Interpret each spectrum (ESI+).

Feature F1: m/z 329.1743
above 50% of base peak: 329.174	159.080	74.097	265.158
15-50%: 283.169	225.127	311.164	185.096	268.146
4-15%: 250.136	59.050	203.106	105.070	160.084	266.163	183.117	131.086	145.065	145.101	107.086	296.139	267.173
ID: Ion formula C20H25O4+; adduct and structure open. Retention time: 3.6 min.
Annotated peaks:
59.050 C3H7O+
105.070 C8H9+
107.086 C8H11+
145.065 C10H9O+
159.080 C11H11O+
183.117 C14H15+
185.096 C13H13O+
203.106 C13H15O2+
225.127 C16H17O+
250.136 C18H18O+•
265.158 C19H21O+
268.146 C18H20O2+•
283.169 C19H23O2+
311.164 C20H23O3+
329.174 C20H25O4+ (precursor)

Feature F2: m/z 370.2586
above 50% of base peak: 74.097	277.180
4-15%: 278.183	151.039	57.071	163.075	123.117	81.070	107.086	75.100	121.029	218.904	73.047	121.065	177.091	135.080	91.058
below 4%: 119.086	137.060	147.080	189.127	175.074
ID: Ion formula C20H36NO5+; adduct and structure open. Retention time: 3.7 min.
Annotated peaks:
57.071 C4H9+
81.070 C6H9+
107.086 C8H11+
121.029 C7H5O2+
121.065 C8H9O+
135.080 C9H11O+
151.039 C8H7O3+
163.075 C10H11O2+
177.091 C11H13O2+
277.180 C17H25O3+

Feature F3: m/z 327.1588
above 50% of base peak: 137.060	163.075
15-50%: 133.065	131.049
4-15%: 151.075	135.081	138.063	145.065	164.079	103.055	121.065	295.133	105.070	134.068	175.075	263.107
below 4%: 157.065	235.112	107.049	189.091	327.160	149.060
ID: Ion formula C20H23O4+; adduct and structure open. Retention time: 3.7 min.
Annotated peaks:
103.055 C8H7+
105.070 C8H9+
121.065 C8H9O+
131.049 C9H7O+
133.065 C9H9O+
135.081 C9H11O+
137.060 C8H9O2+
145.065 C10H9O+
151.075 C9H11O2+
163.075 C10H11O2+
175.075 C11H11O2+
263.107 C18H15O2+
295.133 C19H19O3+
327.160 C20H23O4+ (precursor)
Possible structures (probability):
30% Secoisolariciresinol, COc1cc(CC(CO)C(CO)Cc2ccc(O)c(OC)c2)ccc1O as [M+H-2H2O]+
3% COc1ccc2c(c1)CC(C1COc3ccc(OC)cc3C1)CO2 as [M+H]+
67% other

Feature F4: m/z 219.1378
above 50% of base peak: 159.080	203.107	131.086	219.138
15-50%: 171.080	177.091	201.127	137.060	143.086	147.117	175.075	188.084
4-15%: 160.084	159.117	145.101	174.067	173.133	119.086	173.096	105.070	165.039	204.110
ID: Ion formula C14H19O2+; adduct and structure open. Retention time: 3.7 min.
Annotated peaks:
105.070 C8H9+
119.086 C9H11+
137.060 C8H9O2+
143.086 C11H11+
159.080 C11H11O+
171.080 C12H11O+
173.096 C12H13O+
175.075 C11H11O2+
177.091 C11H13O2+
201.127 C14H17O+
203.107 C13H15O2+
219.138 C14H19O2+ (precursor)

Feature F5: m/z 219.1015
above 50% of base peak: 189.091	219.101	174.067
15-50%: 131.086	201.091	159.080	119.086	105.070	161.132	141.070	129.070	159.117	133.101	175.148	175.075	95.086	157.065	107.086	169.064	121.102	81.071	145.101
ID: Ion formula C13H15O3+; adduct and structure open. Retention time: 3.9 min.
Annotated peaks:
81.071 C6H9+
95.086 C7H11+
105.070 C8H9+
107.086 C8H11+
119.086 C9H11+
129.070 C10H9+
141.070 C11H9+
157.065 C11H9O+
159.080 C11H11O+
169.064 C12H9O+
174.067 C11H10O2+•
175.075 C11H11O2+
189.091 C12H13O2+
201.091 C13H13O2+
219.101 C13H15O3+ (precursor)

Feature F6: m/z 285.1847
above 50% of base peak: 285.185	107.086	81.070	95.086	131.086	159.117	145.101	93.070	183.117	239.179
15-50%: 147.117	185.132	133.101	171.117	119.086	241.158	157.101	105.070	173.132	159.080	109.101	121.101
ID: Ion formula C19H25O2+; adduct and structure open. Retention time: 4.1 min.
Annotated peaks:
81.070 C6H9+
93.070 C7H9+
95.086 C7H11+
105.070 C8H9+
107.086 C8H11+
109.101 C8H13+
119.086 C9H11+
159.080 C11H11O+
183.117 C14H15+
185.132 C14H17+
239.179 C18H23+
241.158 C17H21O+
285.185 C19H25O2+ (precursor)

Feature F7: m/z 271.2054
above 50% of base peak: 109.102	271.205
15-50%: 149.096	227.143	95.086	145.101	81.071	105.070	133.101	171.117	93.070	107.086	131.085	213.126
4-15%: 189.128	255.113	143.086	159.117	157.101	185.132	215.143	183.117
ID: Ion formula C19H27O+; adduct and structure open. Retention time: 4.1 min.
Annotated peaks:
81.071 C6H9+
93.070 C7H9+
95.086 C7H11+
105.070 C8H9+
107.086 C8H11+
109.102 C8H13+
143.086 C11H11+
183.117 C14H15+
185.132 C14H17+
189.128 C13H17O+
215.143 C15H19O+
227.143 C16H19O+
271.205 C19H27O+ (precursor)

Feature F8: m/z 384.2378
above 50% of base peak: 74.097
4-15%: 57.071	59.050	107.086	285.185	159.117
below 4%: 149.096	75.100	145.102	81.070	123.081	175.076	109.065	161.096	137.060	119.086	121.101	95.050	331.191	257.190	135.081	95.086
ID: Ion formula C20H34NO6+; adduct and structure open. Retention time: 4.1 min.
Annotated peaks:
57.071 C4H9+
59.050 C3H7O+
107.086 C8H11+
285.185 C19H25O2+

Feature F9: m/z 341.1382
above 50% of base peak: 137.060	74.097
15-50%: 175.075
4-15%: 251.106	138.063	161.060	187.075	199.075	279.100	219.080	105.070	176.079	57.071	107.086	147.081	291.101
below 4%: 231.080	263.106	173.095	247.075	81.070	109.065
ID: Ion formula C20H21O5+; adduct and structure open. Retention time: 4.1 min.
Annotated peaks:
57.071 C4H9+
105.070 C8H9+
107.086 C8H11+
137.060 C8H9O2+
147.081 C10H11O+
161.060 C10H9O2+
175.075 C11H11O2+
187.075 C12H11O2+
199.075 C13H11O2+
219.080 C16H11O+
291.101 C19H15O3+
Possible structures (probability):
23% pinoresinol, COc1cc(C2OCC3C(c4ccc(O)c(OC)c4)OCC23)ccc1O as [M+H-H2O]+
3% COc1cc(C2OCC3C(c4ccc5c(c4)CO5)OCC23)ccc1O as [M+H]+
74% other

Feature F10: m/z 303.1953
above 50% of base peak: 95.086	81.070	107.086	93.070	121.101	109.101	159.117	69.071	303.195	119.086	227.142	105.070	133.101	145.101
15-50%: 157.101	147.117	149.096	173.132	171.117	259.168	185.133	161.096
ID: Ion formula C19H27O3+; adduct and structure open. Retention time: 4.1 min.
Annotated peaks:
69.071 C5H9+
81.070 C6H9+
93.070 C7H9+
95.086 C7H11+
105.070 C8H9+
107.086 C8H11+
109.101 C8H13+
119.086 C9H11+
161.096 C11H13O+
185.133 C14H17+
227.142 C16H19O+
303.195 C19H27O3+ (precursor)

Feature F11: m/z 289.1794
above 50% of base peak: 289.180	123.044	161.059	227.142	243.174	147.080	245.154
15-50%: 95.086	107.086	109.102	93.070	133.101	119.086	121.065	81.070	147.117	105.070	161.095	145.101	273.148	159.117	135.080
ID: Ion formula C18H25O3+; adduct and structure open. Retention time: 4.1 min.
Annotated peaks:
81.070 C6H9+
93.070 C7H9+
95.086 C7H11+
105.070 C8H9+
107.086 C8H11+
109.102 C8H13+
119.086 C9H11+
121.065 C8H9O+
123.044 C7H7O2+
135.080 C9H11O+
147.080 C10H11O+
161.059 C10H9O2+
161.095 C11H13O+
243.174 C17H23O+
245.154 C16H21O2+
273.148 C17H21O3+
289.180 C18H25O3+ (precursor)

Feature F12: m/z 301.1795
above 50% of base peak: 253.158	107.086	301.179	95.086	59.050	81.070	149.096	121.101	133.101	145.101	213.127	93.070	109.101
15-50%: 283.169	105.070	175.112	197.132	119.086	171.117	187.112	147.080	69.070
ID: Ion formula C19H25O3+; adduct and structure open. Retention time: 4.2 min.
Annotated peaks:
59.050 C3H7O+
69.070 C5H9+
81.070 C6H9+
93.070 C7H9+
95.086 C7H11+
105.070 C8H9+
107.086 C8H11+
109.101 C8H13+
119.086 C9H11+
147.080 C10H11O+
175.112 C12H15O+
187.112 C13H15O+
197.132 C15H17+
213.127 C15H17O+
253.158 C18H21O+
283.169 C19H23O2+
301.179 C19H25O3+ (precursor)

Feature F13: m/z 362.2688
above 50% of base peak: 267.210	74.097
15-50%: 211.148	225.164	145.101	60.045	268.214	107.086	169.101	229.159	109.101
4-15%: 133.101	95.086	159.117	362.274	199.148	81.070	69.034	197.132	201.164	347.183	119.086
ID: Ion formula C22H36NO3+; adduct and structure open. Retention time: 4.2 min.
Annotated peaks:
69.034 C4H5O+
81.070 C6H9+
95.086 C7H11+
107.086 C8H11+
109.101 C8H13+
119.086 C9H11+
169.101 C13H13+
197.132 C15H17+
199.148 C15H19+
201.164 C15H21+
229.159 C16H21O+
267.210 C20H27+

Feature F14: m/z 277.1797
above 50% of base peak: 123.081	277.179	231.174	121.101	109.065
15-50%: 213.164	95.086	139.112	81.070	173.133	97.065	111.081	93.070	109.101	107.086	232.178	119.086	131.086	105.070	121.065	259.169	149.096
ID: Ion formula C17H25O3+; adduct and structure open. Retention time: 4.3 min.
Annotated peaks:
81.070 C6H9+
93.070 C7H9+
95.086 C7H11+
97.065 C6H9O+
105.070 C8H9+
107.086 C8H11+
109.065 C7H9O+
109.101 C8H13+
111.081 C7H11O+
119.086 C9H11+
121.065 C8H9O+
123.081 C8H11O+
139.112 C9H15O+
213.164 C16H21+
231.174 C16H23O+
259.169 C17H23O2+
277.179 C17H25O3+ (precursor)

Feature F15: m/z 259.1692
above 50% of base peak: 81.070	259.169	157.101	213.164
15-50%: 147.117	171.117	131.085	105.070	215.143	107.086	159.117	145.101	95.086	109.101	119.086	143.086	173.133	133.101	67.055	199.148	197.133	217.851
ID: Ion formula C17H23O2+; adduct and structure open. Possibly an in-source product of F14. Retention time: 4.3 min.
Annotated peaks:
67.055 C5H7+
81.070 C6H9+
95.086 C7H11+
105.070 C8H9+
107.086 C8H11+
109.101 C8H13+
119.086 C9H11+
143.086 C11H11+
197.133 C15H17+
199.148 C15H19+
213.164 C16H21+
215.143 C15H19O+
259.169 C17H23O2+ (precursor)

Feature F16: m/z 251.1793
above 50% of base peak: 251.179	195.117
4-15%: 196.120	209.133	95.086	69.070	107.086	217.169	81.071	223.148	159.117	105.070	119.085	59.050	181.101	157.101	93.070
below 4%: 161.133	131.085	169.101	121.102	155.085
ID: Ion formula C19H23+; adduct and structure open. Possibly formed in the source. Retention time: 4.4 min.
Annotated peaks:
69.070 C5H9+
81.071 C6H9+
93.070 C7H9+
95.086 C7H11+
105.070 C8H9+
107.086 C8H11+
119.085 C9H11+
155.085 C12H11+
161.133 C12H17+
169.101 C13H13+
181.101 C14H13+
195.117 C15H15+
209.133 C16H17+
223.148 C17H19+
251.179 C19H23+ (precursor)

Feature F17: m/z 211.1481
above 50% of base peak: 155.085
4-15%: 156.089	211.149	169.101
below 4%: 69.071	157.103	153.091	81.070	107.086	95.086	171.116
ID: Ion formula C16H19+; adduct and structure open. Retention time: 4.4 min.
Annotated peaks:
155.085 C12H11+
169.101 C13H13+
211.149 C16H19+ (precursor)

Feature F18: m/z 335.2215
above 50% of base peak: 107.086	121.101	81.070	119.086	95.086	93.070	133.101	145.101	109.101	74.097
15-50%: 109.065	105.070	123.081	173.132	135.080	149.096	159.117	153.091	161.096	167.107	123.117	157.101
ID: Ion formula C20H31O4+; adduct and structure open. Retention time: 4.4 min.
Annotated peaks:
81.070 C6H9+
93.070 C7H9+
95.086 C7H11+
105.070 C8H9+
107.086 C8H11+
109.065 C7H9O+
109.101 C8H13+
119.086 C9H11+
123.081 C8H11O+
135.080 C9H11O+
153.091 C9H13O2+
161.096 C11H13O+
167.107 C10H15O2+

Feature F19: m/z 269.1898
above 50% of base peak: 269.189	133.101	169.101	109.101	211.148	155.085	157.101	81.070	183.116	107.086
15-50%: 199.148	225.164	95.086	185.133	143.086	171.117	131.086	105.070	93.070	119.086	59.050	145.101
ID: Ion formula C19H25O+; adduct and structure open. Retention time: 4.5 min.
Annotated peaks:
59.050 C3H7O+
81.070 C6H9+
93.070 C7H9+
95.086 C7H11+
105.070 C8H9+
107.086 C8H11+
109.101 C8H13+
119.086 C9H11+
143.086 C11H11+
155.085 C12H11+
169.101 C13H13+
183.116 C14H15+
185.133 C14H17+
199.148 C15H19+
211.148 C16H19+
225.164 C17H21+
269.189 C19H25O+ (precursor)

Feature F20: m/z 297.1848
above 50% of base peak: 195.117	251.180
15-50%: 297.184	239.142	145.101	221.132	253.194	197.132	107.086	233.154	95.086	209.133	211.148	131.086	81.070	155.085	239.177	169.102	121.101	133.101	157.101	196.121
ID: Ion formula C20H25O2+; adduct and structure open. Retention time: 4.5 min.
Annotated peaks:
81.070 C6H9+
95.086 C7H11+
107.086 C8H11+
155.085 C12H11+
169.102 C13H13+
195.117 C15H15+
197.132 C15H17+
209.133 C16H17+
211.148 C16H19+
221.132 C17H17+
233.154 C15H21O2+
239.142 C17H19O+
251.180 C19H23+
297.184 C20H25O2+ (precursor)

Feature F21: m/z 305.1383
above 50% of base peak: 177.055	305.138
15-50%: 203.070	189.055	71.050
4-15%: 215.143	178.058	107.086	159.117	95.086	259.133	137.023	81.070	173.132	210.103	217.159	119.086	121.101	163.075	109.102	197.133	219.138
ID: Ion formula C17H21O5+; adduct and structure open. Retention time: 4.5 min.
Annotated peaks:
71.050 C4H7O+
81.070 C6H9+
95.086 C7H11+
107.086 C8H11+
109.102 C8H13+
119.086 C9H11+
137.023 C7H5O3+
163.075 C10H11O2+
177.055 C10H9O3+
189.055 C11H9O3+
197.133 C15H17+
203.070 C12H11O3+
215.143 C15H19O+
217.159 C15H21O+
219.138 C14H19O2+
259.133 C16H19O3+
305.138 C17H21O5+ (precursor)

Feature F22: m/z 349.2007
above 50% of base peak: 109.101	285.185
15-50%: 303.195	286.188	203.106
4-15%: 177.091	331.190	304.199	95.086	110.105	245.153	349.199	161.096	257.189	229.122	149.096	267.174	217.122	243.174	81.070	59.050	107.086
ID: Likely formula C20H28O5 ([M+H]+, ion C20H29O5+). Retention time: 4.6 min.
Annotated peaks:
59.050 C3H7O+
81.070 C6H9+
95.086 C7H11+
107.086 C8H11+
109.101 C8H13+
161.096 C11H13O+
177.091 C11H13O2+
203.106 C13H15O2+
217.122 C14H17O2+
229.122 C15H17O2+
243.174 C17H23O+
245.153 C16H21O2+
257.189 C18H25O+
267.174 C19H23O+
285.185 C19H25O2+
303.195 C19H27O3+
331.190 C20H27O4+
349.199 C20H29O5+ (precursor)

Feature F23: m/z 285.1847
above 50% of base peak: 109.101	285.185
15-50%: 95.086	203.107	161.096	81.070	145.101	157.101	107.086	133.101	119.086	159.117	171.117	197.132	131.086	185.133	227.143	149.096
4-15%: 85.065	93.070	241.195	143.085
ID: Ion formula C19H25O2+; adduct and structure open. May be an in-source fragment of F22. Retention time: 4.6 min.
Annotated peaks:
81.070 C6H9+
85.065 C5H9O+
93.070 C7H9+
95.086 C7H11+
107.086 C8H11+
109.101 C8H13+
119.086 C9H11+
143.085 C11H11+
161.096 C11H13O+
185.133 C14H17+
197.132 C15H17+
203.107 C13H15O2+
227.143 C16H19O+
241.195 C18H25+
285.185 C19H25O2+ (precursor)

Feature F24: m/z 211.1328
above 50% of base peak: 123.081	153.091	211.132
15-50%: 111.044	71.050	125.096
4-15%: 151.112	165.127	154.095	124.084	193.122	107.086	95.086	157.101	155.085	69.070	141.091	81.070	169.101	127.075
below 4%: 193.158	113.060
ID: Ion formula C12H19O3+; adduct and structure open. Retention time: 4.6 min.
Annotated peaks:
69.070 C5H9+
71.050 C4H7O+
81.070 C6H9+
95.086 C7H11+
107.086 C8H11+
111.044 C6H7O2+
123.081 C8H11O+
125.096 C8H13O+
127.075 C7H11O2+
141.091 C8H13O2+
151.112 C10H15O+
153.091 C9H13O2+
165.127 C11H17O+
193.122 C12H17O2+
211.132 C12H19O3+ (precursor)

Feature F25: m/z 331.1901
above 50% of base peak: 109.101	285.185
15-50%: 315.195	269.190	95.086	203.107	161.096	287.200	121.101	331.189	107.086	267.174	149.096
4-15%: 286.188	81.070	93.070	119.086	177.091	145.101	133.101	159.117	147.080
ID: Ion formula C20H27O4+; adduct and structure open. Retention time: 4.6 min.
Annotated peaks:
81.070 C6H9+
93.070 C7H9+
95.086 C7H11+
107.086 C8H11+
109.101 C8H13+
119.086 C9H11+
147.080 C10H11O+
161.096 C11H13O+
177.091 C11H13O2+
203.107 C13H15O2+
269.190 C19H25O+
285.185 C19H25O2+
287.200 C19H27O2+
331.189 C20H27O4+ (precursor)

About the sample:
Source given for the study: environmental samples
MS platform: Q Exactive HF
Preparation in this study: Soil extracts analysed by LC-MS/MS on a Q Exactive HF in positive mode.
Method: positive mode LC-MS/MS, Q Exactive HF
Setting: forest
Material: forest soil
Study: Tuebingen Forest Soil Meta-Metabolome
